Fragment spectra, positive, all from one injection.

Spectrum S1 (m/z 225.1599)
67.055  102 [C5H7+], 69.071  598 [C5H9+], 73.065  67 [C4H9O+], 84.081  208 [C5H10N+], 94.066  88 [C6H8N+], 95.050  129 [C6H7O+], 96.081  302 [C6H10N+], 97.065  103 [C6H9O+], 111.092  474 [C6H11N2+], 112.076  574 [C6H10NO+], 113.108  193 [C6H13N2+], 114.092  658 [C6H12NO+], 115.076  129 [C6H11O2+], 178.123  39 [C11H16NO+ loss of CH5NO], 196.133  214 [C11H18NO2+ loss of CH3N], 207.149  73 [C12H19N2O+ loss of H2O], 208.133  167 [C12H18NO2+ loss of NH3], 225.160  1000 [precursor]
Interpretation: The ion is C12H21N2O2+. (p = 0.98). It comes off at 2.2 min.

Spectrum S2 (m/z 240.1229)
67.055  172 [C5H7+], 69.071  92 [C5H9+], 71.050  292 [C4H7O+], 83.050  82 [C5H7O+], 94.066  92 [C6H8N+], 95.050  347 [C6H7O+], 100.076  183 [C5H10NO+], 111.044  335 [C6H7O2+], 112.076  1000 [C6H10NO+], 113.060  195 [C6H9O2+], 114.092  278 [C6H12NO+], 128.071  180 [C6H10NO2+], 140.071  245 [C7H10NO2+], 194.118  229 [C11H16NO2+ loss of CH2O2], 204.102  100 [C12H14NO2+ loss of 2 H2O], 212.128  271 [C11H18NO3+ loss of CO], 222.113  265 [C12H16NO3+ loss of H2O], 240.123  339 [precursor]
Interpretation: The ion is C12H18NO4+. (p = 1.00). It comes off at 2.3 min.

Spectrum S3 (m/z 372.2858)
69.070  82 [C5H9+], 74.097  102 [C4H12N+], 96.081  152 [C6H10N+], 100.076  44 [C5H10NO+], 112.076  40 [C6H10NO+], 114.092  1000 [C6H12NO+], 115.076  40 [C6H11O2+], 128.107  130 [C7H14NO+], 132.102  92 [C6H14NO2+], 195.150  61 [C11H19N2O+], 227.176  59 [C12H23N2O2+], 228.160  569 [C12H22NO3+], 241.155  94 [C12H21N2O3+], 241.190  66, 245.186  139 [C12H25N2O3+], 341.244  71 [C18H33N2O4+ loss of CH5N], 355.222  72, 372.287  560 [precursor]
Interpretation: The ion is C19H38N3O4+. Possibly formed in the source. (p = 0.98). It comes off at 2.4 min.

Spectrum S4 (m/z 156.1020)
69.071  71 [C5H9+ loss of C3H5NO2], 93.070  69 [C7H9+ loss of CH5NO2], 95.086  66 [C7H11+ loss of CH3NO2], 96.045  148 [C5H6NO+ loss of C3H8O], 96.081  109 [C6H10N+ loss of C2H4O2], 97.053  94, 97.065  95 [C6H9O+ loss of C2H5NO], 100.076  105 [C5H10NO+ loss of C3H4O], 110.060  308 [C6H8NO+ loss of C2H6O], 110.097  198 [C7H12N+ loss of CH2O2], 111.081  87 [C7H11O+ loss of CH3NO], 124.076  59 [C7H10NO+ loss of CH4O], 125.084  60, 126.092  403 [C7H12NO+ loss of CH2O], 138.001  75, 138.092  778 [C8H12NO+ loss of H2O], 139.076  61 [C8H11O2+ loss of NH3], 156.102  1000 [precursor]
Interpretation: Ion C8H14NO2+, likely [M+H]+ of C8H13NO2; structure open. (p = 0.82). It comes off at 2.3 min.

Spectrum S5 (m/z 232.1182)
69.071  123 [C5H9+], 79.055  27, 96.081  49 [C6H10N+], 97.065  69 [C6H9O+], 100.040  488 [C4H6NO2+], 101.024  48 [C4H5O3+], 112.040  31, 114.092  1000 [C6H12NO+], 115.076  22, 132.102  23, 168.102  183 [C9H14NO2+ loss of CH2O2 + H2O], 196.097  98 [C10H14NO3+ loss of 2 H2O], 214.108  232 [C10H16NO4+ loss of H2O]
Interpretation: Ion C10H18NO5+, likely [M+H]+ of C10H17NO5; structure open. Likely class: Fatty Acyls. (p = 1.00). It comes off at 2.2 min.
Structure candidates for C10H17NO5 [M+H]+, most likely first: 6-(3-carboxypropanoylamino)hexanoic acid, O=C(O)CCCCCNC(=O)CCC(=O)O (in silico) 13%; none of these 87%

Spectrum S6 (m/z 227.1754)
55.055  44 [C4H7+], 83.086  62 [C6H11+], 96.081  42 [C6H10N+], 100.112  1000 [C6H14N+], 114.092  22, 209.165  174 [C12H21N2O+ loss of H2O], 227.176  342 [precursor]
Interpretation: The ion is C12H23N2O2+. (p = 1.00). It comes off at 2.2 min.

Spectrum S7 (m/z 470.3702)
69.071  31 [C5H9+], 96.081  174 [C6H10N+], 113.108  70 [C6H13N2+], 114.092  699 [C6H12NO+], 131.118  102 [C6H15N2O+], 209.165  229 [C12H21N2O+], 226.191  86 [C12H24N3O+], 227.175  410 [C12H23N2O2+], 228.159  53 [C12H22NO3+], 244.202  166 [C12H26N3O2+], 322.249  116, 339.276  53, 340.259  154, 357.286  243, 435.333  26, 452.360  81, 453.343  113, 470.370  1000 [precursor]
Interpretation: The ion is C24H48N5O4+. (p = 0.99). It comes off at 2.4 min.

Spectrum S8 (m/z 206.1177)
69.071  44 [C5H9+], 79.055  26, 95.050  29, 96.081  878 [C6H10N+], 110.060  22, 178.123  793 [C11H16NO+ loss of CO], 206.118  1000 [precursor]
Interpretation: The ion is C12H16NO2+. (p = 0.99). It comes off at 2.2 min.

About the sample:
Source given for the study: environmental samples
Instrument: Q Exactive HF
Study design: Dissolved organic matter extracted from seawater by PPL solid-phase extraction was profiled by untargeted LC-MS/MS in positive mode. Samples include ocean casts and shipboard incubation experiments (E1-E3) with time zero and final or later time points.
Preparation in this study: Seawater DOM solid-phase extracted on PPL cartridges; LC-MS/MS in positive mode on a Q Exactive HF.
This injection: material: seawater dissolved organic matter; setting: incubation experiment E1; method: LC-MS/MS positive mode, Q Exactive HF; extract: PPL solid-phase extraction
Data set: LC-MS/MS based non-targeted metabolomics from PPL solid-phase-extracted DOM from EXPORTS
